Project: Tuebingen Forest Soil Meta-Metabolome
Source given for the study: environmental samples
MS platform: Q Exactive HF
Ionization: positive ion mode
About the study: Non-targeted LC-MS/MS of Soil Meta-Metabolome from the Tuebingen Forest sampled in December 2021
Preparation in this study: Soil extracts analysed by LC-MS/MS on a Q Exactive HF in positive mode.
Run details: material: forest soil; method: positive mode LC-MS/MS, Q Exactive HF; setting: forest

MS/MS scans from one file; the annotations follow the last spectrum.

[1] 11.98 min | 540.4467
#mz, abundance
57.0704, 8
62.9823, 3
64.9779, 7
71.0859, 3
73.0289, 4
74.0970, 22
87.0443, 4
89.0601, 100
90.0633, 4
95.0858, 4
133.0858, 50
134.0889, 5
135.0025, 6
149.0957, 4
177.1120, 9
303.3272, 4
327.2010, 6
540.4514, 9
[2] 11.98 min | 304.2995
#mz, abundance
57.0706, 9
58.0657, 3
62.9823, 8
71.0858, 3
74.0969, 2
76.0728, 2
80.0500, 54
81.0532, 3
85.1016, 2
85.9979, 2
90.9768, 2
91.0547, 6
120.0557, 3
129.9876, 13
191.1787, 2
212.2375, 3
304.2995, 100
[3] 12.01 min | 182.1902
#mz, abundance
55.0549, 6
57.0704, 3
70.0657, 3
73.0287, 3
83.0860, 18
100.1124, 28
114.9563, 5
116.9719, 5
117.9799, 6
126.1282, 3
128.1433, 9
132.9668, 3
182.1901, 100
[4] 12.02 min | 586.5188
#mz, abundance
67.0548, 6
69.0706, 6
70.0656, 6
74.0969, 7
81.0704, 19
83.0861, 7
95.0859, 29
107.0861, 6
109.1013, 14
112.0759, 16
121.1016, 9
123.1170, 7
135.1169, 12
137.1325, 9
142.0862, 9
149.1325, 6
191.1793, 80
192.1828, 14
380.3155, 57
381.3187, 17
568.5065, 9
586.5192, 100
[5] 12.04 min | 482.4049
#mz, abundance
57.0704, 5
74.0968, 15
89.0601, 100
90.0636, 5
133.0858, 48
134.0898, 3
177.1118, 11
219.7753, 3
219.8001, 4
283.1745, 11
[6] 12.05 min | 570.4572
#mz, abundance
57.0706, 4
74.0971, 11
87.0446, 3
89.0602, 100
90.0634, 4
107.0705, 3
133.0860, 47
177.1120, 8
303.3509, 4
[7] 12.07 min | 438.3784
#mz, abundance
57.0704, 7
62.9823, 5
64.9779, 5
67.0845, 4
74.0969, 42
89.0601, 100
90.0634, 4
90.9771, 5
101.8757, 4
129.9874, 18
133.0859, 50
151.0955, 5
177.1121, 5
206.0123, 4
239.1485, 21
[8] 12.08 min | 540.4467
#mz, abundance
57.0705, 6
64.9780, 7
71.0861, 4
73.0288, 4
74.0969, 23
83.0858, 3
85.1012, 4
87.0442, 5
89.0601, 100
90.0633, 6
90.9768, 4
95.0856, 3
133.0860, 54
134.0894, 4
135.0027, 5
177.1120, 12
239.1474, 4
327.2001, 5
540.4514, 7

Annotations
1 (540.4467): The ion is C28H62NO8+. Class: Organooxygen compounds.
Annotated peaks: 57.0704: C4H9+; 95.0858: C7H11+; 327.2010: C14H31O8+; 540.4514: C28H62NO8+ (precursor)
2 (304.2995): [M]+ of C21H38N: Cetylpyridinium, CCCCCCCCCCCCCCCC[n+]1ccccc1, or an isomer much like it. Class: Pyridines and derivatives.
Annotated peaks: 57.0706: C4H9+; 58.0657: C3H8N+; 71.0858: C5H11+; 80.0500: C5H6N+; 85.1016: C6H13+; 91.0547: C7H7+; 212.2375: C14H30N+ loss of C7H8; 304.2995: C21H38N+ (precursor)
Structure candidates for C21H38N [M]+, most likely first: 0.92 Cetylpyridinium, CCCCCCCCCCCCCCCC[n+]1ccccc1; 0.08 something else
3 (182.1902): The ion is C12H24N+. Class: Organonitrogen compounds.
Annotated peaks: 55.0549: C4H7+ loss of C8H17N; 57.0704: C4H9+ loss of C8H15N; 70.0657: C4H8N+ loss of C8H16; 83.0860: C6H11+ loss of C6H13N; 100.1124: C6H14N+ loss of C6H10; 126.1282: C8H16N+ loss of C4H8; 128.1433: C8H18N+ loss of C4H6; 182.1901: C12H24N+ (precursor)
4 (586.5188): Formula only (level 4): C38H67NO3, [M+H]+.
Annotated peaks: 67.0548: C5H7+; 69.0706: C5H9+; 70.0656: C4H8N+; 74.0969: C4H12N+; 81.0704: C6H9+; 83.0861: C6H11+; 95.0859: C7H11+; 107.0861: C8H11+; 109.1013: C8H13+; 112.0759: C6H10NO+; 123.1170: C9H15+; 137.1325: C10H17+; 142.0862: C7H12NO2+; 149.1325: C11H17+; 191.1793: C14H23+; 380.3155: C23H42NO3+; 586.5192: C38H68NO3+ (precursor)
5 (482.4049): C25H56NO7+; most likely C25H52O7 as [M+NH4]+. No structure assigned. Class: Organooxygen compounds.
Annotated peaks: 57.0704: C4H9+; 283.1745: C12H27O7+ loss of C13H29N
Structure candidates for C25H52O7 [M+NH4]+, most likely first: 0.21 CCCCCCCCCCCCCOCCOCCOCCOCCOCCOCCO; 0.12 CCCCCCCCCCCC(C)OCCOCCOCCOCCOCCOCCO (in silico); 0.03 CC(C)CCCCCCCCCCOCCOCCOCCOCCOCCOCCO; 0.64 something else
6 (570.4572): C29H64NO9+; most likely C29H60O9 as [M+NH4]+. No structure assigned. Class: Organooxygen compounds.
Annotated peaks: 57.0706: C4H9+; 89.0602: C4H9O2+; 177.1120: C8H17O4+
Structure candidates for C29H60O9 [M+NH4]+, most likely first: 0.26 CCCCCCCCCCCC(C)OCCOCCOCCOCCOCCOCCOCCOCCO; 0.14 CCCCCCCCCCCCCOCCOCCOCCOCCOCCOCCOCCOCCO; 0.04 CCCCCCCCCCC(CC)OCCOCCOCCOCCOCCOCCOCCOCCO (in silico); 0.03 CCCCCCC(CCCCCC)OCCOCCOCCOCCOCCOCCOCCOCCO (in silico); 0.53 something else
7 (438.3784): The ion is C23H52NO6+. Class: Organooxygen compounds.
Annotated peaks: 57.0704: C4H9+; 239.1485: C10H23O6+ loss of C13H29N
8 (540.4467): The ion is C28H62NO8+. Class: Organooxygen compounds.
Annotated peaks: 57.0705: C4H9+; 73.0288: C3H5O2+; 87.0442: C4H7O2+; 540.4514: C28H62NO8+ (precursor)
